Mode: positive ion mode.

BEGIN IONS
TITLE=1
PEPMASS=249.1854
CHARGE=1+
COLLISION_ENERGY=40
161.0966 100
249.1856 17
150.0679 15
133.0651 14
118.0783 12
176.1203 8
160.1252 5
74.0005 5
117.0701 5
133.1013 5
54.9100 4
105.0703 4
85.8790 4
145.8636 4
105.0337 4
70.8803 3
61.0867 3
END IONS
The ion is C16H25O2+. Estimated probability 0.98. It comes off at 1320 s.
Fragment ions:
105.0703: C8H9+ (C8H16O2 lost)
117.0701: C9H9+ (C7H16O2 lost)
118.0783: C9H10+•
133.0651: C9H9O+ (C7H16O lost)
133.1013: C10H13+ (C6H12O2 lost)
150.0679: C9H10O2+•
161.0966: C11H13O+ (C5H12O lost)
249.1856: C16H25O2+ precursor

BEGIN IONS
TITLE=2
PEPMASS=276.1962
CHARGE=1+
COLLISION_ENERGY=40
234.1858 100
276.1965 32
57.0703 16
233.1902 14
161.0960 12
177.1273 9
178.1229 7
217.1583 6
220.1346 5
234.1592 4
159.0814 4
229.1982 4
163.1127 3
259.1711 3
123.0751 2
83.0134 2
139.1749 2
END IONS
The ion is C17H26NO2+. Estimated probability 0.93. It comes off at 1320 s.
Possible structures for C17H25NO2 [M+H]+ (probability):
CC(C)(C)c1cc(C2CC(=O)N2)cc(C(C)(C)C)c1O (in silico) 0.10
3-(3,5-ditert-butyl-2-hydroxyphenyl)prop-2-enamide, CC(C)(C)c1cc(C=CC(N)=O)c(O)c(C(C)(C)C)c1 0.03
not listed 0.87
Fragment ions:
57.0703: C4H9+
161.0960: C11H13O+ (C6H13NO lost)
177.1273: C12H17O+ (C5H9NO lost)
178.1229: C11H16NO+ (C6H10O lost)
220.1346: C13H18NO2+ (C4H8 lost)
233.1902: C16H25O+ (HNCO lost)
234.1858: C15H24NO+ (C2H2O lost)
276.1965: C17H26NO2+ precursor

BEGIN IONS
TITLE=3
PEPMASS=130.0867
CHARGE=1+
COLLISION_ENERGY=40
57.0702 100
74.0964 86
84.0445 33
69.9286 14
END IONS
C6H12NO2+; most likely C6H11NO2 as [M+H]+. No structure assigned. Estimated probability 0.95. It comes off at 1321 s.
Possible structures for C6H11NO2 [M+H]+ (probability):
Pipecolic acid, O=C(O)C1CCCCN1 0.38
N-(2-methylpropyl)-2-oxoacetamide, CC(C)CNC(=O)C=O 0.04
not listed 0.58
Fragment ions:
57.0702: C4H9+ (C2H3NO2 lost)
74.0964: C4H12N+ (C2O2 lost)
84.0445: C4H6NO+ (C2H6O lost)

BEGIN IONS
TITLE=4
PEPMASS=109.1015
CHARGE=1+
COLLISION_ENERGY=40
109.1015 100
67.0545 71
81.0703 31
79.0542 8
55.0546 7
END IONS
The ion is C8H13+. Estimated probability 1.00. It comes off at 1321 s.
Fragment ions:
55.0546: C4H7+ (C4H6 lost)
67.0545: C5H7+ (C3H6 lost)
79.0542: C6H7+ (C2H6 lost)
81.0703: C6H9+ (C2H4 lost)
109.1015: C8H13+ precursor

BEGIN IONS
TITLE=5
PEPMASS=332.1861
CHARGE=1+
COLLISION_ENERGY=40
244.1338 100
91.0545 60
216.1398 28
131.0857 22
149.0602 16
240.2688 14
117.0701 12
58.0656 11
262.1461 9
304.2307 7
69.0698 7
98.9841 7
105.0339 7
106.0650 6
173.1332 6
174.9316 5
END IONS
The ion is C19H26NO4+. Estimated probability 0.95. It comes off at 1322 s.
Fragment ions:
58.0656: C3H8N+
69.0698: C5H9+
91.0545: C7H7+
105.0339: C7H5O+
106.0650: C7H8N+
117.0701: C9H9+
131.0857: C10H11+
149.0602: C9H9O2+ (C10H17NO2 lost)
173.1332: C13H17+ (C6H9NO4 lost)
216.1398: C14H18NO+ (C5H8O3 lost)
244.1338: C15H18NO2+ (C4H8O2 lost)

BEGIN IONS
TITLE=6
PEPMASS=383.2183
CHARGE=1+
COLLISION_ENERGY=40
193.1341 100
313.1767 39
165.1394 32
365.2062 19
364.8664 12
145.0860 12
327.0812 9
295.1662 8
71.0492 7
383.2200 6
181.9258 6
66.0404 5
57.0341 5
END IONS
C19H31N2O6+ fits the precursor and fragments; [M+H]+ of C19H30N2O6. Structure not assigned. It comes off at 1322 s.
Fragment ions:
57.0341: C3H5O+
71.0492: C4H7O+
145.0860: C7H13O3+
165.1394: C10H17N2+
193.1341: C11H17N2O+ (C8H14O5 lost)
295.1662: C15H23N2O4+ (C4H8O2 lost)
313.1767: C15H25N2O5+ (C4H6O lost)
383.2200: C19H31N2O6+ precursor

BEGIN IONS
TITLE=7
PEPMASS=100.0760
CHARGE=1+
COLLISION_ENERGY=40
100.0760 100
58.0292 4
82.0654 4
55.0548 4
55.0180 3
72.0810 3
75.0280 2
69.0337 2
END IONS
The ion is C5H10NO+. Estimated probability 1.00. It comes off at 1322 s.
Fragment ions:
55.0180: C3H3O+ (C2H7N lost)
55.0548: C4H7+ (CH3NO lost)
58.0292: C2H4NO+ (C3H6 lost)
69.0337: C4H5O+ (CH5N lost)
72.0810: C4H10N+ (CO lost)
82.0654: C5H8N+ (H2O lost)
100.0760: C5H10NO+ precursor

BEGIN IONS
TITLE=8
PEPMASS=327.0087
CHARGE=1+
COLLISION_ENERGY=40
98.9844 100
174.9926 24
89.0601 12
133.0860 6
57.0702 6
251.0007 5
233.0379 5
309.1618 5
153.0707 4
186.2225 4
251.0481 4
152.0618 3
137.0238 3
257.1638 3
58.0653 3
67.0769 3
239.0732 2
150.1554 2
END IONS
The ion is C9H19Cl3O4P+. Class: Organic phosphoric acids and derivatives. Estimated probability 0.98. It comes off at 1322 s.
Possible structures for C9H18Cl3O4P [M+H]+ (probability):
Tris(1-chloro-2-propyl)phosphate, CC(CCl)OP(=O)(OC(C)CCl)OC(C)CCl 0.28
bis(1-chloropropan-2-yl) 2-chloropropyl phosphate, CC(Cl)COP(=O)(OC(C)CCl)OC(C)CCl 0.05
Tris(2-chloropropyl) phosphate, CC(Cl)COP(=O)(OCC(C)Cl)OCC(C)Cl 0.04
not listed 0.63
Fragment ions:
57.0702: C4H9+

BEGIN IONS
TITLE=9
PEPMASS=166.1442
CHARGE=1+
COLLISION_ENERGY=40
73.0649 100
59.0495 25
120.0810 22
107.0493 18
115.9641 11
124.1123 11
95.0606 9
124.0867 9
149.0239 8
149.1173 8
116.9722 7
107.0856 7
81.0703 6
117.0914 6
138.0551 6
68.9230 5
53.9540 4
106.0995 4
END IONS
C7H20NO3+; most likely C7H16O3 as [M+NH4]+. No structure assigned. Class: Organooxygen compounds. Estimated probability 0.92. It comes off at 1324 s.
Possible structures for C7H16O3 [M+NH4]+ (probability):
1-(1-methoxypropan-2-yloxy)propan-2-ol, COCC(C)OCC(C)O 0.13
1-(2-methoxypropoxy)propan-2-ol, COC(C)COCC(C)O 0.04
2-(1-methoxypropan-2-yloxy)propan-1-ol, COCC(C)OC(C)CO 0.04
1-ethoxy-2-(2-methoxyethoxy)ethane, CCOCCOCCOC 0.03
not listed 0.76
Fragment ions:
59.0495: C3H7O+ (C4H13NO2 lost)
73.0649: C4H9O+ (C3H11NO2 lost)
81.0703: C6H9+ (CH11NO3 lost)
117.0914: C6H13O2+ (CH7NO lost)
149.1173: C7H17O3+ (NH3 lost)

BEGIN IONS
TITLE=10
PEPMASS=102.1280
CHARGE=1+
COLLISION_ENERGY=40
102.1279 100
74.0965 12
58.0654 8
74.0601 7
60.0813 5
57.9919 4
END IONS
C6H16N+; most likely C6H15N as [M+H]+. No structure assigned. Class: Organonitrogen compounds. Estimated probability 0.93. It comes off at 1324 s.
Possible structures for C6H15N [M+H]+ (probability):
Triethylamine, CCN(CC)CC 0.38
hexylamine, CCCCCCN 0.17
1,3-Dimethylbutylamine, CC(C)CC(C)N 0.08
not listed 0.37
Fragment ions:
58.0654: C3H8N+ (C3H8 lost)
60.0813: C3H10N+ (C3H6 lost)
74.0965: C4H12N+ (C2H4 lost)
102.1279: C6H16N+ precursor

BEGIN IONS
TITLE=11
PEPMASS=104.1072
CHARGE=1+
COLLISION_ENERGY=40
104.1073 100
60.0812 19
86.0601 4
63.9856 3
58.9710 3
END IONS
The ion is C5H14NO+. Class: Organonitrogen compounds. Estimated probability 1.00. It comes off at 1326 s.
Fragment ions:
60.0812: C3H10N+ (C2H4O lost)
104.1073: C5H14NO+ precursor

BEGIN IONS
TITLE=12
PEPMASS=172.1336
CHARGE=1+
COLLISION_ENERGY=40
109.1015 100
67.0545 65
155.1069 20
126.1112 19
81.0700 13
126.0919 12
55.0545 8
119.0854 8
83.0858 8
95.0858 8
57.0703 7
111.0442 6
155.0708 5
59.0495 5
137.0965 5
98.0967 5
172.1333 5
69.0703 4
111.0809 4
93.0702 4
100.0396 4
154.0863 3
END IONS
The ion is C9H18NO2+. Estimated probability 1.00. It comes off at 1326 s.
Fragment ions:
55.0545: C4H7+ (C5H11NO2 lost)
57.0703: C4H9+ (C5H9NO2 lost)
59.0495: C3H7O+ (C6H11NO lost)
67.0545: C5H7+ (C4H11NO2 lost)
69.0703: C5H9+ (C4H9NO2 lost)
81.0700: C6H9+ (C3H9NO2 lost)
83.0858: C6H11+ (C3H7NO2 lost)
95.0858: C7H11+ (C2H7NO2 lost)
109.1015: C8H13+ (CH5NO2 lost)
111.0809: C7H11O+ (C2H7NO lost)
119.0854: C9H11+ (2 H2O + NH3 lost)
137.0965: C9H13O+ (H2O + NH3 lost)
155.1069: C9H15O2+ (NH3 lost)
172.1333: C9H18NO2+ precursor

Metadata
Instrument: Thermo Q Exactive HF-X Orbitrap
Study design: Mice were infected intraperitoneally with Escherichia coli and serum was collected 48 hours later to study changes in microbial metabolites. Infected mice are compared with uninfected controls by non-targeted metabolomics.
Preparation in this study: Serum extracted with 10 volumes ice-cold 80% methanol with 13C6-hippuric acid internal standard; HILIC (SeQuant ZIC-pHILIC) LC-MS on Q Exactive HF-X, full MS with polarity switching; pooled QC with data-dependent MS/MS.
Run type: pooled QC
Method: positive ion data-dependent MS/MS
Sample: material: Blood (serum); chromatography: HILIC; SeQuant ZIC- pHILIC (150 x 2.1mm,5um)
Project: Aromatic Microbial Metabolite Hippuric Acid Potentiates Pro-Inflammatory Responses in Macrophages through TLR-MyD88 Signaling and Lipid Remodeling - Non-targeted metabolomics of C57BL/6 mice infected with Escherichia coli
